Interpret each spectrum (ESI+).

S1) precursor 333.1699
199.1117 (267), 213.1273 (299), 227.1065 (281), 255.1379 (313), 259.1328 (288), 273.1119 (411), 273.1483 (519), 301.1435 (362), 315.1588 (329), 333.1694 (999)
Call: Fragments: 273.1483 C17H21O3+, 273.1119 C16H17O4+. Ion formula C19H25O5+; adduct and structure open. (p = 1.00). RT = 500 s

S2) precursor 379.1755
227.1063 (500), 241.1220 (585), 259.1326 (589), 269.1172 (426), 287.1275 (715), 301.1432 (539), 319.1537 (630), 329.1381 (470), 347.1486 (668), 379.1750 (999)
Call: Assigned ions: 347.1486 C19H23O6+, 319.1537 C18H23O5+, 287.1275 C17H19O4+, 259.1326 C16H19O3+. Likely formula C20H26O7 ([M+H]+, ion C20H27O7+). (p = 0.95). RT = 500 s

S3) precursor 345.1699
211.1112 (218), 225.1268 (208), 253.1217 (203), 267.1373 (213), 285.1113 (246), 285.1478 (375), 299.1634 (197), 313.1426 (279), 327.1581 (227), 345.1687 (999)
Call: Main product ions: 327.1581 C20H23O4+, 313.1426 C19H21O4+, 285.1478 C18H21O3+, 285.1113 C17H17O4+, 267.1373 C18H19O2+, 211.1112 C15H15O+. Ion formula C20H25O5+; adduct and structure open. (p = 1.00). RT = 500 s

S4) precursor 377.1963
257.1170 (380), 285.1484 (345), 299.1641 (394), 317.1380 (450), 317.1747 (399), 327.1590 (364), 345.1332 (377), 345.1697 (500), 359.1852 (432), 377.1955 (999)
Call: Fragment formulas: 359.1852 C21H27O5+, 345.1697 C20H25O5+, 317.1380 C18H21O5+. Likely formula C21H28O6 ([M+H]+, ion C21H29O6+). (p = 0.88). RT = 500 s

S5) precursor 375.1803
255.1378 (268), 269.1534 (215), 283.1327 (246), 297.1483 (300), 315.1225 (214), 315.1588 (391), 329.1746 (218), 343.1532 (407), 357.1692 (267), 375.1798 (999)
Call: Main product ions: 343.1532 C20H23O5+, 315.1588 C19H23O4+. Ion formula C21H27O6+; adduct and structure open. (p = 1.00). RT = 501 s

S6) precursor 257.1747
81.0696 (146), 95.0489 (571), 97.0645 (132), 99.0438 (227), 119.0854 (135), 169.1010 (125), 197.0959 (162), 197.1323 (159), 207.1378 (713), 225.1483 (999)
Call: Fragment formulas: 225.1483 C13H21O3+, 207.1378 C13H19O2+, 95.0489 C6H7O+. Likely formula C14H24O4 ([M+H]+, ion C14H25O4+). (p = 0.98). RT = 501 s

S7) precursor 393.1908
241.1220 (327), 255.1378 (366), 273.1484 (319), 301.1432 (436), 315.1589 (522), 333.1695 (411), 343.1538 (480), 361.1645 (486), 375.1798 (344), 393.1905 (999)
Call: Peaks explained: 361.1645 C20H25O6+, 343.1538 C20H23O5+, 315.1589 C19H23O4+. Likely formula C21H28O7 ([M+H]+, ion C21H29O7+). (p = 0.87). RT = 502 s

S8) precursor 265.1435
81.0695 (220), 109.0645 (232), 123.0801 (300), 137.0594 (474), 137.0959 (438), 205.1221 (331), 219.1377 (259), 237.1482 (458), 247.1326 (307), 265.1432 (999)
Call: Assigned ions: 247.1326 C15H19O3+, 237.1482 C14H21O3+, 205.1221 C13H17O2+, 137.0959 C9H13O+, 137.0594 C8H9O2+, 123.0801 C8H11O+. Ion formula C15H21O4+; adduct and structure open. (p = 1.00). RT = 505 s

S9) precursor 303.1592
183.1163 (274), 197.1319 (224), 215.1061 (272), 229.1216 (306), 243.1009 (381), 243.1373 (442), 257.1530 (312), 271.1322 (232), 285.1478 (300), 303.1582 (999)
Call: Main product ions: 285.1478 C18H21O3+, 257.1530 C17H21O2+, 243.1373 C16H19O2+, 243.1009 C15H15O3+, 229.1216 C15H17O2+, 183.1163 C14H15+. Ion formula C18H23O4+; adduct and structure open. (p = 0.99). RT = 505 s

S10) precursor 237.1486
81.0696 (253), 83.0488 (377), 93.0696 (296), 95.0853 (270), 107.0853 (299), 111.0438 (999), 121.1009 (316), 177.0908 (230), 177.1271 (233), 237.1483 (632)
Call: Fragment formulas: 121.1009 C9H13+, 111.0438 C6H7O2+, 107.0853 C8H11+, 83.0488 C5H7O+. Ion formula C14H21O3+; adduct and structure open. (p = 1.00). RT = 505 s

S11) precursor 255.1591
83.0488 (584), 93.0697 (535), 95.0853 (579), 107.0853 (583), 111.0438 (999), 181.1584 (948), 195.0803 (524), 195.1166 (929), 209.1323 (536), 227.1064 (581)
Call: Fragments: 181.1584 C12H21O+, 111.0438 C6H7O2+, 107.0853 C8H11+, 83.0488 C5H7O+. Ion formula C14H23O4+; adduct and structure open. (p = 0.99). RT = 505 s

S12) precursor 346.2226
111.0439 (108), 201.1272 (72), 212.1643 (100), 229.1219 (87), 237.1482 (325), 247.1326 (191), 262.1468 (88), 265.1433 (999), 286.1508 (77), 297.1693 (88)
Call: Fragments: 265.1433 C15H21O4+, 247.1326 C15H19O3+, 237.1482 C14H21O3+. Likely formula C17H28O6 ([M+NH4]+, ion C17H32NO6+). (p = 0.92). RT = 505 s

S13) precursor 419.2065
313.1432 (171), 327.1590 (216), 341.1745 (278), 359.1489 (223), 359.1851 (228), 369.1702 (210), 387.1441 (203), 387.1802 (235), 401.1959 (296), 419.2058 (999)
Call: Fragments: 401.1959 C23H29O6+, 387.1802 C22H27O6+, 341.1745 C21H25O4+. C23H31O7+ fits the precursor and fragments; [M+H]+ of C23H30O7. Structure not assigned. RT = 506 s

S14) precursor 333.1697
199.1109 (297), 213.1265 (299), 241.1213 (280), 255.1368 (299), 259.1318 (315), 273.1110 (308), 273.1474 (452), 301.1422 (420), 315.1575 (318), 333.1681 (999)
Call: Fragment formulas: 301.1422 C18H21O4+, 273.1474 C17H21O3+, 273.1110 C16H17O4+, 259.1318 C16H19O3+, 255.1368 C17H19O2+, 213.1265 C15H17O+. Ion formula C19H25O5+; adduct and structure open. (p = 1.00). RT = 506 s

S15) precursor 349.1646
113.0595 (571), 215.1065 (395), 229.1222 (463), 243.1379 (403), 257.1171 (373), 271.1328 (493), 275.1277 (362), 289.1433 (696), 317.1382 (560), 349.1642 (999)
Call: Main product ions: 317.1382 C18H21O5+, 289.1433 C17H21O4+, 271.1328 C17H19O3+, 243.1379 C16H19O2+, 229.1222 C15H17O2+, 113.0595 C6H9O2+. Ion formula C19H25O6+; adduct and structure open. (p = 1.00). RT = 506 s

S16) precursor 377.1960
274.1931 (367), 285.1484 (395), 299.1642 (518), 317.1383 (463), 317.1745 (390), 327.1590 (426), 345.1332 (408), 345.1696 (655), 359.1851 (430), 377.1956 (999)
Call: Fragments: 345.1696 C20H25O5+, 299.1642 C19H23O3+. Likely formula C21H28O6 ([M+H]+, ion C21H29O6+). (p = 0.88). RT = 507 s

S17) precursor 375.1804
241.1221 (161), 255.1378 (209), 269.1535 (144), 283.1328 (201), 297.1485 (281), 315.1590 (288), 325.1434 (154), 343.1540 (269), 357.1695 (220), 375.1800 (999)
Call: Main product ions: 357.1695 C21H25O5+, 343.1540 C20H23O5+, 315.1590 C19H23O4+, 297.1485 C19H21O3+. Ion formula C21H27O6+; adduct and structure open. (p = 1.00). RT = 507 s

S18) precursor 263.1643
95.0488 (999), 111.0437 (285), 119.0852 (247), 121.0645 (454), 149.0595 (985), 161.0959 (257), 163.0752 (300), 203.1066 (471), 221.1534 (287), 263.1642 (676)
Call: Peaks explained: 221.1534 C14H21O2+, 203.1066 C13H15O2+, 163.0752 C10H11O2+, 149.0595 C9H9O2+, 121.0645 C8H9O+, 95.0488 C6H7O+. Ion formula C16H23O3+; adduct and structure open. (p = 1.00). RT = 508 s

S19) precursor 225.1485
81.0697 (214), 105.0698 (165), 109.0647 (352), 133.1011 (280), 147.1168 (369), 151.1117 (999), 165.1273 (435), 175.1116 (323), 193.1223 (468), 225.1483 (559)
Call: Assigned ions: 193.1223 C12H17O2+, 165.1273 C11H17O+, 151.1117 C10H15O+, 147.1168 C11H15+. Ion formula C13H21O3+; adduct and structure open. (p = 1.00). RT = 508 s

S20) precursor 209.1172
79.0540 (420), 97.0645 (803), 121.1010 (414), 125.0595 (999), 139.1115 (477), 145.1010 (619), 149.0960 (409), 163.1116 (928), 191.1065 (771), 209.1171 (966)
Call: Fragments: 191.1065 C12H15O2+, 163.1116 C11H15O+, 145.1010 C11H13+, 139.1115 C9H15O+, 125.0595 C7H9O2+, 97.0645 C6H9O+. Ion formula C12H17O3+; adduct and structure open. (p = 1.00). RT = 509 s

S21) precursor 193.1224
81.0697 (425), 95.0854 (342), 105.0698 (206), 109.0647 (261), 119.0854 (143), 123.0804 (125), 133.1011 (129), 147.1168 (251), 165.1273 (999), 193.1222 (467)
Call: Main product ions: 165.1273 C11H17O+, 81.0697 C6H9+. Ion formula C12H17O2+; adduct and structure open. (p = 1.00). RT = 509 s

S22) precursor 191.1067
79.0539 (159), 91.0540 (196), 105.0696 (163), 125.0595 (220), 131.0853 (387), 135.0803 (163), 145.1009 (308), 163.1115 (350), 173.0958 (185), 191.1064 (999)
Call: Main product ions: 173.0958 C12H13O+, 163.1115 C11H15O+, 145.1009 C11H13+, 131.0853 C10H11+, 125.0595 C7H9O2+, 91.0540 C7H7+. Ion formula C12H15O2+; adduct and structure open. (p = 1.00). RT = 509 s

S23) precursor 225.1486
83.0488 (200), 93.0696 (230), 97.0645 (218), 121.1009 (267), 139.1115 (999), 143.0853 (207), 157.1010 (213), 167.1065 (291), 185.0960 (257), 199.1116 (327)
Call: Ion formula C13H21O3+; adduct and structure open. (p = 0.99). RT = 510 s

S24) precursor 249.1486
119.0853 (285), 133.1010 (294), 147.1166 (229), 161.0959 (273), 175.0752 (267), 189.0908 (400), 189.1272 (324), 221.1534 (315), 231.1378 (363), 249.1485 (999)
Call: Fragments: 231.1378 C15H19O2+, 189.0908 C12H13O2+. Ion formula C15H21O3+; adduct and structure open. (p = 1.00). RT = 510 s

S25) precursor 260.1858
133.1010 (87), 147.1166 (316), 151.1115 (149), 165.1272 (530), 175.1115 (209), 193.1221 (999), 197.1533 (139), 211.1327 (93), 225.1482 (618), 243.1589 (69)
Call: Main product ions: 225.1482 C13H21O3+, 193.1221 C12H17O2+, 165.1272 C11H17O+. Ion formula C13H26NO4+; adduct and structure open. (p = 1.00). RT = 510 s

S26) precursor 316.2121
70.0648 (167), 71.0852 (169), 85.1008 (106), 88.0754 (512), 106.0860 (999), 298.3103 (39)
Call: Fragments: 85.1008 C6H13+, 71.0852 C5H11+. Ion formula C16H30NO5+; adduct and structure open. (p = 0.99). RT = 511 s

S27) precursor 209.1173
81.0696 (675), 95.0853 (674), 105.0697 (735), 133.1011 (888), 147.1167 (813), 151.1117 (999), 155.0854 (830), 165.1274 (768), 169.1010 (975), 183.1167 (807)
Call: Fragment formulas: 165.1274 C11H17O+, 155.0854 C12H11+, 151.1117 C10H15O+, 147.1167 C11H15+, 133.1011 C10H13+, 105.0697 C8H9+. Ion formula C12H17O3+; adduct and structure open. (p = 1.00). RT = 511 s

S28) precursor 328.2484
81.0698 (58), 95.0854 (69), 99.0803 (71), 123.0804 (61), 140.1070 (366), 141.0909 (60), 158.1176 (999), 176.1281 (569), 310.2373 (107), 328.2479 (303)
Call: Losses: H2O (water) to 310.2373. C18H33NO4, [M+H]+: CC(C)CC1NC(=O)CCCCCCCC(C)OC(=O)CC1O or an isomer (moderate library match). RT = 511 s

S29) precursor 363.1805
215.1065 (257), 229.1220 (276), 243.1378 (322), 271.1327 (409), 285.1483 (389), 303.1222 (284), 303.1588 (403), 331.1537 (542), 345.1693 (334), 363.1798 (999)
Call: Fragment formulas: 331.1537 C19H23O5+, 303.1588 C18H23O4+, 271.1327 C17H19O3+. Likely formula C20H26O6 ([M+H]+, ion C20H27O6+). (p = 0.89). RT = 511 s

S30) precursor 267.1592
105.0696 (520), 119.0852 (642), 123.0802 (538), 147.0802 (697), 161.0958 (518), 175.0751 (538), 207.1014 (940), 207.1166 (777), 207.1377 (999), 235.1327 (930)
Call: Peaks explained: 235.1327 C14H19O3+, 207.1377 C13H19O2+, 207.1014 C12H15O3+, 147.0802 C10H11O+, 123.0802 C8H11O+, 119.0852 C9H11+. Ion formula C15H23O4+; adduct and structure open. (p = 1.00). RT = 511 s

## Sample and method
Mass spectrometer: Orbitrap Fusion Lumos
Preparation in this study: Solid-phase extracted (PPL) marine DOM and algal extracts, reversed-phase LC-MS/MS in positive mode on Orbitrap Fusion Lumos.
This injection: material: algal extract mixed with marine dissolved organic matter; method: positive mode, MS2, Orbitrap Fusion Lumos
Project: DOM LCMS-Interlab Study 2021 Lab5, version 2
